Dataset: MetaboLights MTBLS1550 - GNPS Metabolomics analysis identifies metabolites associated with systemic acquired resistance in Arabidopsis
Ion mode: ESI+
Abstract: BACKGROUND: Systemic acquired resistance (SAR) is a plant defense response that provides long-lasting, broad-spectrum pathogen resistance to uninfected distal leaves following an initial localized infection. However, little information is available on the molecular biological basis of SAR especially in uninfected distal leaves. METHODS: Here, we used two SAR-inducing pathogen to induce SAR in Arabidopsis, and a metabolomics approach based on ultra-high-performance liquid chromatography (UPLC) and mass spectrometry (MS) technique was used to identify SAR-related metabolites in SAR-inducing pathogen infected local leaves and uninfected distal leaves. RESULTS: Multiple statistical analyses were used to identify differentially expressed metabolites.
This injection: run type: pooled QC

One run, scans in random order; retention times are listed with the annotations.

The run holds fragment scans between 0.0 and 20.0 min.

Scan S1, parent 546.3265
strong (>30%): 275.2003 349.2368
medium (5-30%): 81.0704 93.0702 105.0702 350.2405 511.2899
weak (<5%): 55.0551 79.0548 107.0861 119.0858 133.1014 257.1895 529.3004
Likely formula C27H44O10 ([M+NH4]+, ion C27H48NO10+). Retention time: 7.4 min.
Fragment ions: 55.0551: C4H7+ | 81.0704: C6H9+ | 93.0702: C7H9+ | 105.0702: C8H9+ | 107.0861: C8H11+ | 119.0858: C9H11+ | 257.1895: C18H25O+ | 275.2003: C18H27O2+ | 349.2368: C21H33O4+ | 511.2899: C27H43O9+ loss of H2O + NH3 | 529.3004: C27H45O10+ loss of NH3

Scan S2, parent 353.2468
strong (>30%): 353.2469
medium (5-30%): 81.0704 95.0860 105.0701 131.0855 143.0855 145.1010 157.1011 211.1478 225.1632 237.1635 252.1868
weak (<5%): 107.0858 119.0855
Composition C24H33O2+; not identified further. Class: Steroids and steroid derivatives. Retention time: 7.7 min.
Fragment ions: 81.0704: C6H9+ | 95.0860: C7H11+ | 105.0701: C8H9+ | 107.0858: C8H11+ | 119.0855: C9H11+ | 131.0855: C10H11+ | 143.0855: C11H11+ | 145.1010: C11H13+ | 157.1011: C12H13+ | 211.1478: C16H19+ | 225.1632: C17H21+ | 237.1635: C18H21+ | 252.1868: C19H24+• | 353.2469: precursor

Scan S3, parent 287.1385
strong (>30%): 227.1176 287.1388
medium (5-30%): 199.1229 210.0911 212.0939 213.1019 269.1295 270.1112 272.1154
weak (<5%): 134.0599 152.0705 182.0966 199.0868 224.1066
Likely formula C16H18N2O3 ([M+H]+, ion C16H19N2O3+). Retention time: 7.9 min.
Possible structures for C16H18N2O3 [M+H]+ (probability): C=CC1=C(C)C(=O)NC1=Cc1[nH]cc(CCC(=O)O)c1C, p=8% | C=CC1=C(C)C(=Cc2[nH]cc(CCC(=O)O)c2C)NC1=O, p=7% | other, p=85%
Fragment ions: 134.0599: C8H8NO+ | 152.0705: C8H10NO2+ | 182.0966: C13H12N+ | 199.0868: C12H11N2O+ loss of C4H8O2 | 199.1229: C13H15N2+ loss of C3H4O3 | 210.0911: C14H12NO+ loss of C2H7NO2 | 212.0939: C13H12N2O+• | 213.1019: C13H13N2O+ loss of C3H6O2 | 224.1066: C15H14NO+ loss of CH5NO2 | 227.1176: C14H15N2O+ loss of C2H4O2 | 269.1295: C16H17N2O2+ loss of H2O | 272.1154: C15H16N2O3+• | 287.1388: precursor

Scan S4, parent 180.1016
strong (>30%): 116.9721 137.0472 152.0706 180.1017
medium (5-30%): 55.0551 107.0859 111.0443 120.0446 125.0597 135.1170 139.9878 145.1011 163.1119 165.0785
Likely formula C10H13NO2 ([M+H]+, ion C10H14NO2+). Retention time: 7.6 min.
Possible structures for C10H13NO2 [M+H]+ (probability): ethyl 4-(methylamino)benzoate, CCOC(=O)c1ccc(NC)cc1, p=40% | other, p=60%
Fragment ions: 55.0551: C4H7+ | 107.0859: C8H11+ loss of C2H3NO2 | 111.0443: C6H7O2+ loss of C4H7N | 120.0446: C7H6NO+ loss of C3H8O | 125.0597: C7H9O2+ loss of C3H5N | 137.0472: C7H7NO2+• | 152.0706: C8H10NO2+ loss of C2H4 | 165.0785: C9H11NO2+• | 180.1017: precursor

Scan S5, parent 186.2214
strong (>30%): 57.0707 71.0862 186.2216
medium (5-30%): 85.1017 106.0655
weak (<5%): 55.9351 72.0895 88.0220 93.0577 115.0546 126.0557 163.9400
Composition C12H28N+; not identified further. Class: Organonitrogen compounds. Retention time: 6.9 min.
Fragment ions: 57.0707: C4H9+ | 71.0862: C5H11+ | 85.1017: C6H13+ | 186.2216: precursor

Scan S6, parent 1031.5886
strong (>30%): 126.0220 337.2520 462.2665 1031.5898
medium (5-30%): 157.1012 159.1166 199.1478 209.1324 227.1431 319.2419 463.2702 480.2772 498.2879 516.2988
Composition C52H91N2O14S2+; not identified further. Class: Steroids and steroid derivatives. Retention time: 7.5 min.
Possible structures for C26H45NO7S [2M+H]+ (probability): Taurocholic acid, CC(CCC(=O)NCCS(=O)(=O)O)C1CCC2C3C(O)CC4CC(O)CCC4(C)C3CC(O)C12C, p=30% | other, p=70%
Fragment ions: 126.0220: C2H8NO3S+ | 157.1012: C12H13+ | 159.1166: C12H15+ | 199.1478: C15H19+ | 227.1431: C16H19O+ | 462.2665: C26H40NO4S+ | 1031.5898: precursor

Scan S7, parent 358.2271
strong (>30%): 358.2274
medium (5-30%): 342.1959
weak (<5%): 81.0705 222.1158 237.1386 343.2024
Composition C24H28N3+; not identified further. Class: Benzene and substituted derivatives. Retention time: 7.1 min.
Fragment ions: 81.0705: C6H9+ | 237.1386: C16H17N2+ | 342.1959: C23H24N3+ loss of CH4 | 358.2274: precursor

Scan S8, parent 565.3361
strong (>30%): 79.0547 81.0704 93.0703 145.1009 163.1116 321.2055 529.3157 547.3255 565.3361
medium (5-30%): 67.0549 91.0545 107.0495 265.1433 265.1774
Best ion formula, uncertain: C31H49O9+. Retention time: 7.6 min.
Fragment ions: 67.0549: C5H7+ | 79.0547: C6H7+ | 81.0704: C6H9+ | 91.0545: C7H7+ | 93.0703: C7H9+ | 107.0495: C7H7O+ | 145.1009: C11H13+ | 163.1116: C11H15O+ | 265.1433: C15H21O4+ | 321.2055: C19H29O4+ | 529.3157: C31H45O7+ loss of 2 H2O | 547.3255: C31H47O8+ loss of H2O | 565.3361: precursor

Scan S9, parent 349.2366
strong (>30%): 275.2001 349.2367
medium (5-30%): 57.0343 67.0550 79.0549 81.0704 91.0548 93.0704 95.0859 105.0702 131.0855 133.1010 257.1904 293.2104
Composition C21H33O4+; not identified further. Retention time: 6.8 min.
Possible structures for C21H34O5 [M+H-H2O]+ (probability): CCC=CCC1C(=O)C=CC1CCCCCCCC(=O)OCC(O)CO, p=21% | other, p=79%
Fragment ions: 57.0343: C3H5O+ | 67.0550: C5H7+ | 79.0549: C6H7+ | 81.0704: C6H9+ | 91.0548: C7H7+ | 93.0704: C7H9+ | 95.0859: C7H11+ | 105.0702: C8H9+ | 131.0855: C10H11+ | 133.1010: C10H13+ | 257.1904: C18H25O+ loss of C3H8O3 | 275.2001: C18H27O2+ loss of C3H6O2 | 349.2367: precursor

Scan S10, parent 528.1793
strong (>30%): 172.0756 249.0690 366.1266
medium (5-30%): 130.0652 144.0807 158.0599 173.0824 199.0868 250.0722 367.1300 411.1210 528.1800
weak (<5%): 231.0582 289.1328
Likely formula C26H29N3O7S ([M+H]+, ion C26H30N3O7S+). Retention time: 7.2 min.
Fragment ions: 130.0652: C9H8N+ | 144.0807: C10H10N+ | 158.0599: C10H8NO+ | 172.0756: C11H10NO+ | 199.0868: C12H11N2O+ | 231.0582: C12H11N2OS+ | 249.0690: C12H13N2O2S+ | 366.1266: C20H20N3O2S+ | 528.1800: precursor

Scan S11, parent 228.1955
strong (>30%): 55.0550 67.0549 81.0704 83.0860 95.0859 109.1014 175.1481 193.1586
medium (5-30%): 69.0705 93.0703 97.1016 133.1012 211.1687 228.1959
Composition C13H26NO2+; not identified further. Retention time: 7.4 min.
Fragment ions: 55.0550: C4H7+ | 67.0549: C5H7+ | 69.0705: C5H9+ | 81.0704: C6H9+ | 83.0860: C6H11+ | 93.0703: C7H9+ | 95.0859: C7H11+ | 97.1016: C7H13+ | 109.1014: C8H13+ | 133.1012: C10H13+ loss of C3H13NO2 | 175.1481: C13H19+ loss of 2 H2O + NH3 | 193.1586: C13H21O+ loss of H2O + NH3 | 211.1687: C13H23O2+ loss of NH3 | 228.1959: precursor

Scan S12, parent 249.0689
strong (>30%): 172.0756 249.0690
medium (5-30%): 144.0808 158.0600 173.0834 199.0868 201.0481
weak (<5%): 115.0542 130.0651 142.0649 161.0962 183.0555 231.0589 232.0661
Composition C12H13N2O2S+; not identified further. Retention time: 7.2 min.
Fragment ions: 115.0542: C9H7+ | 130.0651: C9H8N+ | 142.0649: C10H8N+ | 144.0808: C10H10N+ | 158.0600: C10H8NO+ loss of C2H5NOS | 161.0962: C11H13O+ loss of CN2OS | 172.0756: C11H10NO+ loss of CH3NOS | 173.0834: C11H11NO+• | 183.0555: C11H7N2O+ loss of CH6OS | 199.0868: C12H11N2O+ loss of H2OS | 201.0481: C11H9N2S+ loss of CH4O2 | 231.0589: C12H11N2OS+ loss of H2O | 249.0690: precursor

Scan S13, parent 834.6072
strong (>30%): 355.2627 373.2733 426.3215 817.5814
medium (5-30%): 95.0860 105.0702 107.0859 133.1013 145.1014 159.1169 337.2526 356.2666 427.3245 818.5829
Composition C48H84NO10+; not identified further. Another ion of the same compound would help confirm this. Retention time: 7.9 min.
Fragment ions: 95.0860: C7H11+ | 105.0702: C8H9+ | 107.0859: C8H11+ | 133.1013: C10H13+ | 145.1014: C11H13+ | 159.1169: C12H15+ | 337.2526: C24H33O+ | 355.2627: C24H35O2+ | 373.2733: C24H37O3+ | 426.3215: C24H44NO5+ | 817.5814: C48H81O10+ loss of NH3

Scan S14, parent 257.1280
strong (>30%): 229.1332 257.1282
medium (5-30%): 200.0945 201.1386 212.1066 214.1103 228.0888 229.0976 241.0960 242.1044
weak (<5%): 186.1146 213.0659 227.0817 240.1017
Composition C15H17N2O2+; not identified further. Retention time: 6.9 min.
Fragment ions: 186.1146: C12H14N2+• | 200.0945: C12H12N2O+• | 201.1386: C13H17N2+ loss of C2O2 | 212.1066: C14H14NO+ loss of CH3NO | 213.0659: C12H9N2O2+ loss of C3H8 | 214.1103: C13H14N2O+• | 227.0817: C13H11N2O2+ loss of C2H6 | 228.0888: C13H12N2O2+• | 229.0976: C13H13N2O2+ loss of C2H4 | 229.1332: C14H17N2O+ loss of CO | 240.1017: C15H14NO2+ loss of NH3 | 242.1044: C14H14N2O2+• | 257.1282: precursor

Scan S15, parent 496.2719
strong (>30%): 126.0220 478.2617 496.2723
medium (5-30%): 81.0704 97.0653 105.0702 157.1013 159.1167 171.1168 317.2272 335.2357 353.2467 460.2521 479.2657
Composition C26H42NO6S+; not identified further. Class: Steroids and steroid derivatives. Retention time: 7.7 min.
Possible structures for C26H41NO6S [M+H]+ (probability): CC(CCC(=O)NCCS(=O)(=O)O)C1CCC2C3C(=O)C=C4CC(O)CCC4(C)C3CCC12C (in silico), p=4% | CC(CCC(=O)NCCS(=O)(=O)O)C1CCC2C3=CCC4CC(O)CCC4(C)C3CC(=O)C21C (in silico), p=4% | CC(CCC(=O)NCCS(=O)(=O)O)C1CCC2C3=C(C(=O)CC21C)C1(C)CCC(O)CC1CC3 (in silico), p=3% | other, p=89%
Fragment ions: 81.0704: C6H9+ | 97.0653: C6H9O+ | 105.0702: C8H9+ | 126.0220: C2H8NO3S+ | 157.1013: C12H13+ | 159.1167: C12H15+ | 171.1168: C13H15+ | 317.2272: C24H29+ | 460.2521: C26H38NO4S+ loss of 2 H2O | 478.2617: C26H40NO5S+ loss of H2O | 496.2723: precursor

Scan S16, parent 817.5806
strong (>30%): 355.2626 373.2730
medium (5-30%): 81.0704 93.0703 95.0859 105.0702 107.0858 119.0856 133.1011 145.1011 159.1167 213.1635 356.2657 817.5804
Composition C48H81O10+; not identified further. Class: Steroids and steroid derivatives. Retention time: 7.9 min.
Fragment ions: 81.0704: C6H9+ | 93.0703: C7H9+ | 95.0859: C7H11+ | 105.0702: C8H9+ | 107.0858: C8H11+ | 119.0856: C9H11+ | 133.1011: C10H13+ | 145.1011: C11H13+ | 159.1167: C12H15+ | 213.1635: C16H21+ | 355.2626: C24H35O2+ | 373.2730: C24H37O3+ | 817.5804: precursor

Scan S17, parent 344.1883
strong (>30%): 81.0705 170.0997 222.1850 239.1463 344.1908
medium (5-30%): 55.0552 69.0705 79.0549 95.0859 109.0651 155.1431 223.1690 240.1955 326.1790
Best ion formula, uncertain: C17H30NO4S+. Retention time: 7.3 min.
Fragment ions: 55.0552: C4H7+ | 69.0705: C5H9+ | 79.0549: C6H7+ | 81.0705: C6H9+ | 95.0859: C7H11+ | 109.0651: C7H9O+ | 155.1431: C10H19O+ | 170.0997: C9H16NS+ | 222.1850: C14H24NO+ | 223.1690: C14H23O2+ | 239.1463: C14H23OS+ | 240.1955: C14H26NO2+ | 326.1790: C17H28NO3S+ loss of H2O | 344.1908: precursor

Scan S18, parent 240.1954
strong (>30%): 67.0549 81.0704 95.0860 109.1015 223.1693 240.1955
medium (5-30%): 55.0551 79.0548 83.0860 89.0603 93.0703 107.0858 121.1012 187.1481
Composition C14H26NO2+; not identified further. Retention time: 7.7 min.
Fragment ions: 55.0551: C4H7+ | 67.0549: C5H7+ | 79.0548: C6H7+ | 81.0704: C6H9+ | 83.0860: C6H11+ | 93.0703: C7H9+ | 95.0860: C7H11+ | 107.0858: C8H11+ | 109.1015: C8H13+ | 121.1012: C9H13+ | 187.1481: C14H19+ loss of 2 H2O + NH3 | 223.1693: C14H23O2+ loss of NH3 | 240.1955: precursor

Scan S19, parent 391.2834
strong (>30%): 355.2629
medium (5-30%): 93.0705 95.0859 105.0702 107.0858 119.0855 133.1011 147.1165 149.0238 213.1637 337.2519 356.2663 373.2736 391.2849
Putatively cholic acid (C24H40O5, [M+H-H2O]+): OC1CC2CC(O)CCC2(C)C2CC(O)C3(C)C(C(C)CCC(=O)O)CCC3C12. Retention time: 7.9 min.
Fragment ions: 93.0705: C7H9+ | 95.0859: C7H11+ | 105.0702: C8H9+ | 107.0858: C8H11+ | 119.0855: C9H11+ | 133.1011: C10H13+ | 147.1165: C11H15+ | 213.1637: C16H21+ | 355.2629: C24H35O2+ loss of 2 H2O | 373.2736: C24H37O3+ loss of H2O | 391.2849: precursor

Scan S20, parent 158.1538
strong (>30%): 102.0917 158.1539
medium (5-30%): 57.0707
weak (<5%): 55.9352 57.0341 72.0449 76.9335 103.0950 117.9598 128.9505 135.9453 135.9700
Likely formula C9H19NO ([M+H]+, ion C9H20NO+). Retention time: 7.7 min.
Fragment ions: 57.0707: C4H9+ | 72.0449: C3H6NO+ loss of C6H14 | 102.0917: C5H12NO+ loss of C4H8 | 158.1539: precursor

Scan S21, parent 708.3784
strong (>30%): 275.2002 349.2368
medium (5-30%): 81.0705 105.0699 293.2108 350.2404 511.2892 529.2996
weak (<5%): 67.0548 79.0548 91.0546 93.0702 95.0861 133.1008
Likely formula C33H54O15 ([M+NH4]+, ion C33H58NO15+). Class: Fatty Acyls. Retention time: 6.8 min.
Possible structures for C33H54O15 [M+NH4]+ (probability): CCC=CCC1C(=O)C=CC1CCCCCCCC(=O)OC(CO)COC1OC(COC2OC(CO)C(O)C(O)C2O)C(O)C(O)C1O, p=11% | CCC=CCC1C(=O)C=CC1CCCCCCCC(=O)OCC(O)COC1OC(COC2OC(CO)C(O)C(O)C2O)C(O)C(O)C1O (in silico), p=4% | other, p=85%
Fragment ions: 67.0548: C5H7+ | 81.0705: C6H9+ | 91.0546: C7H7+ | 93.0702: C7H9+ | 105.0699: C8H9+ | 133.1008: C10H13+ | 275.2002: C18H27O2+ | 293.2108: C18H29O3+ | 349.2368: C21H33O4+ | 511.2892: C27H43O9+

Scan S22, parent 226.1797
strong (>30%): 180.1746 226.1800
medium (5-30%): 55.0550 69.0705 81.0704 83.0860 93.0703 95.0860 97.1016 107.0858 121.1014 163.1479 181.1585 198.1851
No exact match. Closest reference: FA 13:1;O2 ([M+H-H2O]+ 227.1642), shifted by -0.9840 (+HN -O). That gives C13H24NO2+. Most simply O replaced by NH (such as acid to amide), position undetermined. The link is tentative. Retention time: 6.9 min.
Fragment ions: 55.0550: C4H7+ | 69.0705: C5H9+ | 81.0704: C6H9+ | 83.0860: C6H11+ | 93.0703: C7H9+ | 95.0860: C7H11+ | 97.1016: C7H13+ | 107.0858: C8H11+ | 121.1014: C9H13+ | 163.1479: C12H19+ loss of CH5NO2 | 180.1746: C12H22N+ loss of CH2O2 | 181.1585: C12H21O+ loss of CH3NO | 226.1800: precursor

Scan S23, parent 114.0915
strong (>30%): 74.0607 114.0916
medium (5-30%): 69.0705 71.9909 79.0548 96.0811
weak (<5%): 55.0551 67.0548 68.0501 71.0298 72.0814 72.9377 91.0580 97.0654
Composition C6H12NO+; not identified further. Retention time: 7.0 min.
Fragment ions: 55.0551: C4H7+ loss of C2H5NO | 68.0501: C4H6N+ loss of C2H6O | 69.0705: C5H9+ loss of CH3NO | 74.0607: C3H8NO+ loss of C3H4 | 79.0548: C6H7+ loss of H2O + NH3 | 96.0811: C6H10N+ loss of H2O | 97.0654: C6H9O+ loss of NH3 | 114.0916: precursor

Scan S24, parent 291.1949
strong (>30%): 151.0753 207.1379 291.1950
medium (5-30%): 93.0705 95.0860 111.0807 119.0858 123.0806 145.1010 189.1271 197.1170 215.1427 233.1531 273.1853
Composition C18H27O3+; not identified further. Retention time: 7.4 min.
Fragment ions: 93.0705: C7H9+ | 95.0860: C7H11+ | 111.0807: C7H11O+ | 119.0858: C9H11+ | 123.0806: C8H11O+ | 145.1010: C11H13+ | 151.0753: C9H11O2+ | 189.1271: C13H17O+ | 197.1170: C11H17O3+ loss of C7H10 | 207.1379: C13H19O2+ loss of C5H8O | 215.1427: C15H19O+ loss of C3H8O2 | 233.1531: C15H21O2+ loss of C3H6O | 273.1853: C18H25O2+ loss of H2O | 291.1950: precursor

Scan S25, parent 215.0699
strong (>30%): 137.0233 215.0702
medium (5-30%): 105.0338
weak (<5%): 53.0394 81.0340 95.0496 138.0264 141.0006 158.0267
Composition C13H11O3+; not identified further. Class: Benzene and substituted derivatives. Retention time: 7.8 min.
Fragment ions: 95.0496: C6H7O+ | 105.0338: C7H5O+ | 137.0233: C7H5O3+ loss of C6H6 | 215.0702: precursor

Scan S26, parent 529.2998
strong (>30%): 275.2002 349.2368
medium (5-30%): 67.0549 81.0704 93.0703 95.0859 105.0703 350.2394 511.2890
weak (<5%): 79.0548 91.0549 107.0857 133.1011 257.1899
Composition C27H45O10+; not identified further. Retention time: 7.3 min.
Fragment ions: 67.0549: C5H7+ | 79.0548: C6H7+ | 81.0704: C6H9+ | 91.0549: C7H7+ | 93.0703: C7H9+ | 95.0859: C7H11+ | 105.0703: C8H9+ | 107.0857: C8H11+ | 133.1011: C10H13+ | 257.1899: C18H25O+ | 275.2002: C18H27O2+ | 349.2368: C21H33O4+

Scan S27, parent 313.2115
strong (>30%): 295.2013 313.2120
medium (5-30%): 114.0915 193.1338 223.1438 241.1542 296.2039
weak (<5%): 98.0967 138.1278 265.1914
Likely formula C16H28N2O4 ([M+H]+, ion C16H29N2O4+). Retention time: 7.4 min.
Fragment ions: 114.0915: C6H12NO+ | 138.1278: C9H16N+ | 193.1338: C11H17N2O+ | 223.1438: C12H19N2O2+ loss of C4H10O2 | 241.1542: C12H21N2O3+ loss of C4H8O | 295.2013: C16H27N2O3+ loss of H2O | 313.2120: precursor

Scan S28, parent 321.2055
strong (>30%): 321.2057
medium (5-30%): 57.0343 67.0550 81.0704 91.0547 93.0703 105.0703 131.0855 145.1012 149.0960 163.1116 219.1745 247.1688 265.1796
Composition C19H29O4+; not identified further. Retention time: 7.4 min.
Fragment ions: 57.0343: C3H5O+ | 67.0550: C5H7+ | 81.0704: C6H9+ | 91.0547: C7H7+ | 93.0703: C7H9+ | 105.0703: C8H9+ | 131.0855: C10H11+ | 145.1012: C11H13+ | 149.0960: C10H13O+ | 163.1116: C11H15O+ | 219.1745: C15H23O+ | 247.1688: C16H23O2+ loss of C3H6O2 | 265.1796: C16H25O3+ loss of C3H4O | 321.2057: precursor
